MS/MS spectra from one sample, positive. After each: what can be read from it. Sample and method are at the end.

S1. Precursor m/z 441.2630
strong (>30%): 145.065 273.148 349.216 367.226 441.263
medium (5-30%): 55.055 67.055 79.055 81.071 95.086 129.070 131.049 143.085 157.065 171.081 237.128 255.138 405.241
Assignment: Composition C27H37O5+; not identified further. Confidence 0.93. CE 27.5.
Assigned peaks: 441.263: C27H37O5+ precursor; 367.226: C24H31O3+ (loss of C3H6O2); 349.216: C24H29O2+ (loss of C3H8O3); 273.148: C17H21O3+; 255.138: C17H19O2+; 237.128: C17H17O+; 171.081: C12H11O+; 157.065: C11H9O+; 145.065: C10H9O+; 143.085: C11H11+; 131.049: C9H7O+; 129.070: C10H9+; 95.086: C7H11+; 81.071: C6H9+; 79.055: C6H7+; 67.055: C5H7+; 55.055: C4H7+

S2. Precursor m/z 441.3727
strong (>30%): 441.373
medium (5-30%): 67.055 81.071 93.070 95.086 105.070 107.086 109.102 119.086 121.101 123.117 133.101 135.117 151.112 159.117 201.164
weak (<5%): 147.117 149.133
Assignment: Composition C30H49O2+; not identified further. Confidence 1.00. CE 27.5.
Assigned peaks: 441.373: C30H49O2+ precursor; 201.164: C15H21+; 159.117: C12H15+; 151.112: C10H15O+; 149.133: C11H17+; 147.117: C11H15+; 135.117: C10H15+; 133.101: C10H13+; 123.117: C9H15+; 121.101: C9H13+; 119.086: C9H11+; 109.102: C8H13+; 107.086: C8H11+; 105.070: C8H9+; 95.086: C7H11+; 93.070: C7H9+; 81.071: C6H9+; 67.055: C5H7+
Ranked candidates for C30H48O2 [M+H]+: allobetulone, CC1(C)CCC23CCC4(C)C(CCC5C6(C)CCC(=O)C(C)(C)C6CCC54C)C2C1OC3 (0.08); Betulinaldehyde, C=C(C)C1CCC2(C=O)CCC3(C)C(CCC4C5(C)CCC(O)C(C)(C)C5CCC43C)C12 (0.04); CC1(C)CCC23CCC4(C)C(CCC5C6(C)C(=O)CCC(C)(C)C6CCC54C)C2C1OC3 (0.04); C=C(C=O)C1CCC2(C)CCC3(C)C(CCC4C5(C)CCC(O)C(C)(C)C5CCC43C)C12 (0.03); something else (0.81)

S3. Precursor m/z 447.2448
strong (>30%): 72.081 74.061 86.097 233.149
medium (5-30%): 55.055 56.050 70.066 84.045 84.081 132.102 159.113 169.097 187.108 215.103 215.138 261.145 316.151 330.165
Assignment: C19H35N4O8+; most likely C19H34N4O8 as [M+H]+. No structure assigned. Likely class: Polypeptides. Confidence 0.99. CE 27.5.
Assigned peaks: 330.165: C14H24N3O6+; 316.151: C13H22N3O6+; 261.145: C11H21N2O5+; 233.149: C10H21N2O4+; 215.138: C10H19N2O3+; 215.103: C9H15N2O4+; 187.108: C8H15N2O3+; 169.097: C8H13N2O2+; 159.113: C7H15N2O2+; 132.102: C6H14NO2+; 86.097: C5H12N+; 84.081: C5H10N+; 84.045: C4H6NO+; 74.061: C3H8NO+; 72.081: C4H10N+; 70.066: C4H8N+; 56.050: C3H6N+; 55.055: C4H7+

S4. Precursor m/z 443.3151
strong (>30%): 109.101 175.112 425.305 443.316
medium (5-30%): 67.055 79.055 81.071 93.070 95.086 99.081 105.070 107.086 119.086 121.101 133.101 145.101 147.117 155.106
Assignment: C28H43O4+; most likely C28H42O4 as [M+H]+. No structure assigned. Likely class: Steroids and steroid derivatives. Confidence 0.84. CE 27.5.
Assigned peaks: 443.316: C28H43O4+ precursor; 425.305: C28H41O3+ (loss of H2O); 175.112: C12H15O+; 155.106: C9H15O2+; 147.117: C11H15+; 145.101: C11H13+; 133.101: C10H13+; 121.101: C9H13+; 119.086: C9H11+; 109.101: C8H13+; 107.086: C8H11+; 105.070: C8H9+; 99.081: C6H11O+; 95.086: C7H11+; 93.070: C7H9+; 81.071: C6H9+; 79.055: C6H7+; 67.055: C5H7+

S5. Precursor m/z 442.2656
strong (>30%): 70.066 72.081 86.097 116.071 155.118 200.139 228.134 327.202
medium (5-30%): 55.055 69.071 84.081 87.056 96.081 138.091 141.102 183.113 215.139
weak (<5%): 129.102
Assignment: C20H36N5O6+; most likely C20H35N5O6 as [M+H]+. No structure assigned. Likely class: Carboxylic acids and derivatives. Confidence 0.91. CE 27.5.
Assigned peaks: 327.202: C15H27N4O4+; 228.134: C10H18N3O3+; 215.139: C10H19N2O3+; 200.139: C9H18N3O2+; 183.113: C9H15N2O2+; 155.118: C8H15N2O+; 141.102: C7H13N2O+; 138.091: C8H12NO+; 129.102: C6H13N2O+; 116.071: C5H10NO2+; 96.081: C6H10N+; 87.056: C3H7N2O+; 86.097: C5H12N+; 84.081: C5H10N+; 72.081: C4H10N+; 70.066: C4H8N+; 69.071: C5H9+; 55.055: C4H7+
Ranked candidates for C20H35N5O6 [M+H]+: CCC(C)C(NC(=O)C(N)CC(N)=O)C(=O)NC(C(=O)N1CCCC1C(=O)O)C(C)C (in silico) (0.10); CC(C)CC(NC(=O)C(N)CC(N)=O)C(=O)NC(C(=O)N1CCCC1C(=O)O)C(C)C (in silico) (0.03); something else (0.87)

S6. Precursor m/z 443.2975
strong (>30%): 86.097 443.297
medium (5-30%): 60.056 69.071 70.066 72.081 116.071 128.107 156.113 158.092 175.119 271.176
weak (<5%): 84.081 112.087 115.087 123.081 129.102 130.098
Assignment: C20H39N6O5+; most likely C20H38N6O5 as [M+H]+. No structure assigned. Confidence 0.99. CE 27.5.
Assigned peaks: 443.297: C20H39N6O5+ precursor; 271.176: C12H23N4O3+; 175.119: C6H15N4O2+; 158.092: C6H12N3O2+; 156.113: C7H14N3O+; 128.107: C7H14NO+; 116.071: C5H10NO2+; 86.097: C5H12N+; 72.081: C4H10N+; 70.066: C4H8N+; 69.071: C5H9+
Ranked candidates for C20H38N6O5 [M+H]+: Leupeptin acid, CC(=O)NC(CC(C)C)C(=O)NC(CC(C)C)C(=O)NC(CCCN=C(N)N)C(=O)O (0.30); something else (0.70)

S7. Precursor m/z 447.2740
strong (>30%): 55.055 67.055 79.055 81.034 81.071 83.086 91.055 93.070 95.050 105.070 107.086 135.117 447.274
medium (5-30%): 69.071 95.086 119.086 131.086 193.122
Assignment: Composition C26H39O6+; not identified further. Confidence 0.99. CE 27.5.
Assigned peaks: 447.274: C26H39O6+ precursor; 193.122: C12H17O2+; 135.117: C10H15+; 131.086: C10H11+; 119.086: C9H11+; 107.086: C8H11+; 105.070: C8H9+; 95.086: C7H11+; 95.050: C6H7O+; 93.070: C7H9+; 91.055: C7H7+; 83.086: C6H11+; 81.071: C6H9+; 81.034: C5H5O+; 79.055: C6H7+; 69.071: C5H9+; 67.055: C5H7+; 55.055: C4H7+

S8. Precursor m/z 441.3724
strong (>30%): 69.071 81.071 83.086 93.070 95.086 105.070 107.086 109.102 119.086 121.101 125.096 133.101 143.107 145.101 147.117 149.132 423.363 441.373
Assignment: Level 4: C30H49O2+. CE 27.5.
Assigned peaks: 441.373: C30H49O2+ precursor; 423.363: C30H47O+ (loss of H2O); 149.132: C11H17+; 147.117: C11H15+; 145.101: C11H13+; 143.107: C8H15O2+; 133.101: C10H13+; 125.096: C8H13O+; 121.101: C9H13+; 119.086: C9H11+; 109.102: C8H13+; 107.086: C8H11+; 105.070: C8H9+; 95.086: C7H11+; 93.070: C7H9+; 83.086: C6H11+; 81.071: C6H9+; 69.071: C5H9+

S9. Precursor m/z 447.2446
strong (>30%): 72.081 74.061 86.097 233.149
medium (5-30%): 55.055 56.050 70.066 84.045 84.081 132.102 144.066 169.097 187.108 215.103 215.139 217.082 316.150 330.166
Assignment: C19H35N4O8+; most likely C19H34N4O8 as [M+H]+. No structure assigned. Likely class: Polypeptides. Confidence 1.00. CE 27.5.
Assigned peaks: 330.166: C14H24N3O6+; 316.150: C13H22N3O6+; 233.149: C10H21N2O4+; 217.082: C8H13N2O5+; 215.139: C10H19N2O3+; 215.103: C9H15N2O4+; 187.108: C8H15N2O3+; 169.097: C8H13N2O2+; 144.066: C6H10NO3+; 132.102: C6H14NO2+; 86.097: C5H12N+; 84.081: C5H10N+; 84.045: C4H6NO+; 74.061: C3H8NO+; 72.081: C4H10N+; 70.066: C4H8N+; 56.050: C3H6N+; 55.055: C4H7+

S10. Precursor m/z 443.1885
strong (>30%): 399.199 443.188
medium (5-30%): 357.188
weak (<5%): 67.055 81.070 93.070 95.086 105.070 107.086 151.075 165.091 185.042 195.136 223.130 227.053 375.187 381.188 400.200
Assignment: C19H32NaO10+; most likely C19H32O10 as [M+Na]+. No structure assigned. Confidence 0.97. CE 27.5.
Assigned peaks: 443.188: C19H32NaO10+ precursor; 399.199: C18H32NaO8+ (loss of CO2); 357.188: C16H30NaO7+ (loss of C3H2O3); 195.136: C10H20NaO2+

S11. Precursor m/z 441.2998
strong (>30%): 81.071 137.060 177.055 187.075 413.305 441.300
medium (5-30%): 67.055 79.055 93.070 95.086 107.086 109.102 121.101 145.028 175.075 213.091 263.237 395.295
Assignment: Composition C28H41O4+; not identified further. Confidence 0.98. CE 27.5.
Assigned peaks: 441.300: C28H41O4+ precursor; 413.305: C27H41O3+ (loss of CO); 395.295: C27H39O2+ (loss of CH2O2); 263.237: C18H31O+; 213.091: C14H13O2+; 187.075: C12H11O2+; 177.055: C10H9O3+; 175.075: C11H11O2+; 145.028: C9H5O2+; 137.060: C8H9O2+; 121.101: C9H13+; 109.102: C8H13+; 107.086: C8H11+; 95.086: C7H11+; 93.070: C7H9+; 81.071: C6H9+; 79.055: C6H7+; 67.055: C5H7+

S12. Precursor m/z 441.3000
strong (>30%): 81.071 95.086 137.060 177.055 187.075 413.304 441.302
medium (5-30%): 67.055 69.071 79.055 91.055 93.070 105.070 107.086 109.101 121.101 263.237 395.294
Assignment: Composition C28H41O4+; not identified further. Confidence 0.98. CE 27.5.
Assigned peaks: 441.302: C28H41O4+ precursor; 395.294: C27H39O2+ (loss of CH2O2); 263.237: C18H31O+; 187.075: C12H11O2+; 177.055: C10H9O3+; 137.060: C8H9O2+; 121.101: C9H13+; 109.101: C8H13+; 107.086: C8H11+; 105.070: C8H9+; 95.086: C7H11+; 93.070: C7H9+; 91.055: C7H7+; 81.071: C6H9+; 79.055: C6H7+; 69.071: C5H9+; 67.055: C5H7+

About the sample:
Study organism: Vachellia farnesiana
Acquired on: Q Exactive
Study: Reference metabolome of Vachellia farnesiana, several tissues, redundant spectra removed
